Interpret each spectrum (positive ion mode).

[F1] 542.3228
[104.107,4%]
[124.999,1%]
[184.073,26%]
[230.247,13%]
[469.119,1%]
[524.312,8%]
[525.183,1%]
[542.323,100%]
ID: Fragments are those of a lysophosphatidylcholine. Mass fits LPC 20:5, C28H48NO7P, as [M+H]+. tR 1.0 min.
Peak formulas, by exact mass: 542.323 = C28H49NO7P+ precursor | 524.312 = C28H47NO6P+ (loss of H2O) | 230.247 = C14H32NO+ | 184.073 = C5H15NO4P+ | 124.999 = C2H6O4P+ | 104.107 = C5H14NO+

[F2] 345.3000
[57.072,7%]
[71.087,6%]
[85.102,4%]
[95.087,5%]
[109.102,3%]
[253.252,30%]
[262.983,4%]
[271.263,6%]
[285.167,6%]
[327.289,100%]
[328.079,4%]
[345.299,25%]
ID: Ion formula C20H41O4+; adduct and structure open. Class: Glycerolipids. (p = 1.00). tR 3.1 min.
Peak formulas, by exact mass: 345.299 = C20H41O4+ precursor | 327.289 = C20H39O3+ (loss of H2O) | 271.263 = C17H35O2+ (loss of C3H6O2) | 253.252 = C17H33O+ (loss of C3H8O3) | 95.087 = C7H11+ | 85.102 = C6H13+

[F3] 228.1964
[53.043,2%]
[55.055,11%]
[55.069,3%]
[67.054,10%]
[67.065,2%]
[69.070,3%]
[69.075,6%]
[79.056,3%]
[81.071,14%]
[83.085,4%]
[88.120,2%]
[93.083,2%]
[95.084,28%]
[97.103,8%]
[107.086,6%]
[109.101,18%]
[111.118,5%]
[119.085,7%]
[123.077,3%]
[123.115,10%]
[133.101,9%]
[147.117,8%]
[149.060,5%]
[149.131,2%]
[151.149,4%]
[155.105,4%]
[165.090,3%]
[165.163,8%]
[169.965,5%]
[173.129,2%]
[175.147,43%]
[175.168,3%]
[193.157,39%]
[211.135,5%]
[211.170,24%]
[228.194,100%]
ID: Ion formula C13H26NO2+; adduct and structure open. Class: Fatty Acyls. (p = 1.00). tR 3.4 min.
Peak formulas, by exact mass: 228.194 = C13H26NO2+ precursor | 211.170 = C13H23O2+ (loss of NH3) | 193.157 = C13H21O+ (loss of H2O + NH3) | 175.147 = C13H19+ (loss of 2 H2O + NH3) | 165.163 = C12H21+ (loss of CH5NO2) | 155.105 = C9H15O2+ (loss of C4H11N) | 151.149 = C11H19+ (loss of C2H7NO2) | 149.131 = C11H17+ (loss of C2H9NO2) | 147.117 = C11H15+ (loss of C2H11NO2) | 133.101 = C10H13+ (loss of C3H13NO2) | 119.085 = C9H11+ | 111.118 = C8H15+ | 109.101 = C8H13+ | 107.086 = C8H11+ | 95.084 = C7H11+ | 83.085 = C6H11+ | 81.071 = C6H9+ | 69.070 = C5H9+ | 67.054 = C5H7+ | 55.055 = C4H7+

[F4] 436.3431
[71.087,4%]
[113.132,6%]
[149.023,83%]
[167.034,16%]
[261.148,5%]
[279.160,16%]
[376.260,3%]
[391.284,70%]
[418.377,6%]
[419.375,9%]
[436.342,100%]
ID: Ion C26H46NO4+, likely [M+NH4]+ of C26H42O4; structure open. Class: Benzene and substituted derivatives. (p = 0.94). tR 3.4 min.
Peak formulas, by exact mass: 436.342 = C26H46NO4+ precursor | 391.284 = C24H39O4+ (loss of C2H7N) | 279.160 = C16H23O4+ | 167.034 = C8H7O4+ | 149.023 = C8H5O3+ | 113.132 = C8H17+

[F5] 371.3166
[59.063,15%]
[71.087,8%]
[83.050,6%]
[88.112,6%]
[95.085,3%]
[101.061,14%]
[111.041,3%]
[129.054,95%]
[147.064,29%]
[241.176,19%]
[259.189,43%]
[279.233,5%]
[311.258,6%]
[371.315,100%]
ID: Ion C22H43O4+, likely [M+H]+ of C22H42O4; structure open. Class: Fatty Acyls. (p = 0.98). tR 3.5 min.
Peak formulas, by exact mass: 371.315 = C22H43O4+ precursor | 311.258 = C19H35O3+ (loss of C3H8O) | 259.189 = C14H27O4+ | 147.064 = C6H11O4+ | 129.054 = C6H9O3+ | 83.050 = C5H7O+
Structure candidates for C22H42O4 [M+H]+, most likely first: Di(2-ethylhexyl) adipate, CCCCC(CC)COC(=O)CCCCC(=O)OCC(CC)CCCC (30%) | Dioctyl adipate, CCCCCCCCOC(=O)CCCCC(=O)OCCCCCCCC (12%) | bis(6-methylheptyl) hexanedioate, CC(C)CCCCCOC(=O)CCCCC(=O)OCCCCCC(C)C (4%) | not listed (54%)

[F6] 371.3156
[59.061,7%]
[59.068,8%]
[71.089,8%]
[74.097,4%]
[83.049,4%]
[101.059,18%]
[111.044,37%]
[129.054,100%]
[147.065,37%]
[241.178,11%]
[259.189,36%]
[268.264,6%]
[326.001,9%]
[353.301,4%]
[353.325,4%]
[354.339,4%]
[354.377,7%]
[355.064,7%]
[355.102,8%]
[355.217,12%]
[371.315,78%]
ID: Ion C22H43O4+, likely [M+H]+ of C22H42O4; structure open. Class: Fatty Acyls. (p = 0.96). tR 3.6 min.
Peak formulas, by exact mass: 371.315 = C22H43O4+ precursor | 259.189 = C14H27O4+ | 241.178 = C14H25O3+ | 147.065 = C6H11O4+ | 129.054 = C6H9O3+ | 111.044 = C6H7O2+ | 101.059 = C5H9O2+ | 83.049 = C5H7O+
Structure candidates for C22H42O4 [M+H]+, most likely first: Di(2-ethylhexyl) adipate, CCCCC(CC)COC(=O)CCCCC(=O)OCC(CC)CCCC (30%) | Dioctyl adipate, CCCCCCCCOC(=O)CCCCC(=O)OCCCCCCCC (12%) | bis(6-methylheptyl) hexanedioate, CC(C)CCCCCOC(=O)CCCCC(=O)OCCCCCC(C)C (4%) | not listed (54%)

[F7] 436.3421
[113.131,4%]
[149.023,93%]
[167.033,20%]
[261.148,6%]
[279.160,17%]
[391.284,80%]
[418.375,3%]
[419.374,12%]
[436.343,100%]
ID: Ion C26H46NO4+, likely [M+NH4]+ of C26H42O4; structure open. Class: Benzene and substituted derivatives. (p = 0.94). tR 3.7 min.
Peak formulas, by exact mass: 436.343 = C26H46NO4+ precursor | 391.284 = C24H39O4+ (loss of C2H7N) | 279.160 = C16H23O4+ | 167.033 = C8H7O4+ | 149.023 = C8H5O3+ | 113.131 = C8H17+

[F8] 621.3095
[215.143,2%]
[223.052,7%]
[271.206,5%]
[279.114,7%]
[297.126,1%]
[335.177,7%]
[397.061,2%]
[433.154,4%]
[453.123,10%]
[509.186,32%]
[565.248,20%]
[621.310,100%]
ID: Ion C33H51O7P2+, likely [M+H]+ of C33H50O7P2; structure open. Class: Benzene and substituted derivatives. (p = 0.95). tR 4.8 min.
Peak formulas, by exact mass: 565.248 = C29H43O7P2+ (loss of C4H8) | 509.186 = C25H35O7P2+ | 453.123 = C21H27O7P2+ | 433.154 = C19H31O7P2+ | 397.061 = C17H19O7P2+ | 271.206 = C19H27O+ | 223.052 = C11H12O3P+ | 215.143 = C15H19O+
Structure candidates for C33H50O7P2 [M+H]+, most likely first: CC(C)(C)c1ccc(OP2OCC3(CO2)COP(=O)(Oc2ccc(C(C)(C)C)cc2C(C)(C)C)OC3)c(C(C)(C)C)c1 (30%) | CC(C)(C)c1ccc(OP2(=O)OCC3(CO2)COP(=O)(c2ccc(C(C)(C)C)cc2C(C)(C)C)OC3)c(C(C)(C)C)c1 (in silico) (4%) | not listed (66%)

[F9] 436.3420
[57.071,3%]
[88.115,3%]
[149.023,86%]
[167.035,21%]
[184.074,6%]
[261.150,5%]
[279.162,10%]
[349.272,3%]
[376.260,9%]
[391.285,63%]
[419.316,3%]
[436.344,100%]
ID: Ion C26H46NO4+, likely [M+NH4]+ of C26H42O4; structure open. Class: Benzene and substituted derivatives. (p = 0.93). tR 5.1 min.
Peak formulas, by exact mass: 436.344 = C26H46NO4+ precursor | 391.285 = C24H39O4+ (loss of C2H7N) | 184.074 = C12H10NO+ | 167.035 = C8H7O4+ | 149.023 = C8H5O3+

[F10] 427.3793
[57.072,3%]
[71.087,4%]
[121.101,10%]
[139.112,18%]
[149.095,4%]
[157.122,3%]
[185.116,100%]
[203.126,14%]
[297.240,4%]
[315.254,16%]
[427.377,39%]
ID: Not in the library, but it fragments like Bis(2-ethylhexyl) nonanedioate (CCCCC(CC)COC(=O)CCCCCCCC(=O)OCC(CC)CCCC) offset by +14.0157 = +CH2. 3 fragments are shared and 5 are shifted. So [M+H]+ of C26H50O4. The scaffold is a hypothesis. tR 5.5 min.
Peak formulas, by exact mass: 427.377 = C26H51O4+ precursor | 185.116 = C10H17O3+ | 157.122 = C9H17O2+ | 149.095 = C10H13O+ | 139.112 = C9H15O+ | 121.101 = C9H13+

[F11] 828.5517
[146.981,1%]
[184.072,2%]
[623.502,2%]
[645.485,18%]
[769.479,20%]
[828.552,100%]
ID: Ion C46H80NNaO8P+, likely [M+Na]+ of C46H80NO8P; structure open. Class: Glycerophospholipids. (p = 0.92). tR 6.2 min.
Peak formulas, by exact mass: 828.552 = C46H80NNaO8P+ precursor | 769.479 = C43H71NaO8P+ (loss of C3H9N)

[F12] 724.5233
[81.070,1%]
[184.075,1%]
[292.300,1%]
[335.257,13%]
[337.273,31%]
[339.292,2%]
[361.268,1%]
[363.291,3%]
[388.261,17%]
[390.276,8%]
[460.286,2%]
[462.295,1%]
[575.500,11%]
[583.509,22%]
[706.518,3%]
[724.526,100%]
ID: Ion C41H75NO7P+, likely [M+H]+ of C41H74NO7P; structure open. Class: Glycerophospholipids. (p = 0.97). tR 6.5 min.
Peak formulas, by exact mass: 724.526 = C41H75NO7P+ precursor | 706.518 = C41H73NO6P+ (loss of H2O) | 583.509 = C39H67O3+ | 575.500 = C37H67O4+ | 337.273 = C21H37O3+ | 335.257 = C21H35O3+

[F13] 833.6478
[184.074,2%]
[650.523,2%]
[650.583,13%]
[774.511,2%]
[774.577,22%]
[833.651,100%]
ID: Lipid SM 42:3;O2 (C47H91N2O6P, [M+Na]+); chains and positions are not fixed. (p = 0.99). tR 7.7 min.
Peak formulas, by exact mass: 833.651 = C47H91N2NaO6P+ precursor | 774.577 = C44H82NNaO6P+ (loss of C3H9N)

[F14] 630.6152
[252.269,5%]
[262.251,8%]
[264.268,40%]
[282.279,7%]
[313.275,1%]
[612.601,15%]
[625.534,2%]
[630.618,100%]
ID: Cer 18:1;O2/24:1, C42H81NO3, [M+H-H2O]+; ceramide by its class-specific fragments. tR 7.7 min.
Peak formulas, by exact mass: 630.618 = C42H80NO2+ precursor | 282.279 = C18H36NO+ | 264.268 = C18H34N+ | 262.251 = C18H32N+ | 252.269 = C17H34N+

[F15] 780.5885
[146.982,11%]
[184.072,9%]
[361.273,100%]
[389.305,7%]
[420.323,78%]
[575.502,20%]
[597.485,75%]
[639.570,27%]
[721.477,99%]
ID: Ion formula C45H83NO7P+; adduct and structure open. Class: Glycerophospholipids. (p = 0.97). tR 7.9 min.
Peak formulas, by exact mass: 639.570 = C43H75O3+ | 575.502 = C37H67O4+ | 389.305 = C25H41O3+ | 361.273 = C23H37O3+ | 184.072 = C5H15NO4P+

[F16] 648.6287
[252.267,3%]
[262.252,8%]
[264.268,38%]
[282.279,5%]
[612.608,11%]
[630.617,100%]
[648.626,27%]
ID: ceramide; Cer 18:1;O2/24:1; C42H81NO3; [M+H]+. Double-bond positions are not determined. tR 8.5 min.
Peak formulas, by exact mass: 648.626 = C42H82NO3+ precursor | 630.617 = C42H80NO2+ (loss of H2O) | 612.608 = C42H78NO+ (loss of 2 H2O) | 282.279 = C18H36NO+ | 264.268 = C18H34N+ | 262.252 = C18H32N+

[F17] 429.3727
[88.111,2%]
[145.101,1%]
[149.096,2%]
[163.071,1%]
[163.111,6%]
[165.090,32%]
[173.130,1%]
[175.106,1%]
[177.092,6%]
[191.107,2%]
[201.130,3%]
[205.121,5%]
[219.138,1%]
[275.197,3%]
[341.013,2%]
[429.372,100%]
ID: Ion formula C29H49O2+; adduct and structure open. Class: Prenol lipids. (p = 0.99). tR 8.9 min.
Peak formulas, by exact mass: 429.372 = C29H49O2+ precursor | 205.121 = C13H17O2+ | 191.107 = C12H15O2+ | 177.092 = C11H13O2+ | 165.090 = C10H13O2+ | 163.111 = C11H15O+ | 149.096 = C10H13O+
Structure candidates, most likely first: Cc1c(C)c2c(c(C)c1O)C=CC(C)(CCCC(C)CCCC(C)CCCC(C)C)O2 as [M+H]+ (12%) | Tocopherylquinone, CC1=C(C)C(=O)C(CCC(C)(O)CCCC(C)CCCC(C)CCCC(C)C)=C(C)C1=O as [M+H-H2O]+ (9%) | Cc1c(C)c2c(c(C)c1O)CCC(C)(CCCC(C)CCCC(C)CCCC(C)(C)O)O2 as [M+H-H2O]+ (4%) | 13-hydroxy-alpha-tocopherol, Cc1c(C)c2c(c(C)c1O)CCC(C)(CCCC(C)CCCC(C)CCCC(C)CO)O2 as [M+H-H2O]+ (3%) | not listed (72%)

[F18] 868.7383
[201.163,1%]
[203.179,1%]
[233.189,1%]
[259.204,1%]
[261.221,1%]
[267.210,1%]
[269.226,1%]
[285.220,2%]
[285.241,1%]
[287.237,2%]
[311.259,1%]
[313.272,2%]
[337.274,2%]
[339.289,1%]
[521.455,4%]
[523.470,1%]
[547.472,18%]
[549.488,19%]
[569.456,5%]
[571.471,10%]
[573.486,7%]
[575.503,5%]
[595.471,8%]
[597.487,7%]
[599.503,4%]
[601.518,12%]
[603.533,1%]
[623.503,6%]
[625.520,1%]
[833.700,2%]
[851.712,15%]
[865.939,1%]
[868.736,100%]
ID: Level 3: TG 52:6 | C55H94O6 | [M+NH4]+. tR 9.9 min.
Peak formulas, by exact mass: 868.736 = C55H98NO6+ precursor | 851.712 = C55H95O6+ (loss of NH3) | 833.700 = C55H93O5+ (loss of H2O + NH3) | 625.520 = C41H69O4+ | 623.503 = C41H67O4+ | 603.533 = C39H71O4+ | 601.518 = C39H69O4+ | 599.503 = C39H67O4+ | 597.487 = C39H65O4+ | 595.471 = C39H63O4+ | 575.503 = C37H67O4+ | 573.486 = C37H65O4+ | 571.471 = C37H63O4+ | 569.456 = C37H61O4+ | 549.488 = C35H65O4+ | 547.472 = C35H63O4+ | 523.470 = C33H63O4+ | 521.455 = C33H61O4+ | 339.289 = C21H39O3+ | 337.274 = C21H37O3+ | 313.272 = C19H37O3+ | 311.259 = C19H35O3+ | 287.237 = C20H31O+ | 285.241 = C17H33O3+ | 285.220 = C20H29O+ | 269.226 = C20H29+ | 267.210 = C20H27+ | 203.179 = C15H23+ | 201.163 = C15H21+

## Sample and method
Source: Homo sapiens
Study design: Serum lipidomics of patients with secondary progressive multiple sclerosis (SPMS) compared with benign multiple sclerosis (BMS). The aim is to find lipid biomarkers that distinguish SPMS from BMS. Pooled plasma, lipid standards and experiment pool runs serve as controls.
Preparation in this study: Serum lipid extraction.
Clinical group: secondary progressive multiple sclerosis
Method: LC-QTOF positive mode
Material: serum
Project: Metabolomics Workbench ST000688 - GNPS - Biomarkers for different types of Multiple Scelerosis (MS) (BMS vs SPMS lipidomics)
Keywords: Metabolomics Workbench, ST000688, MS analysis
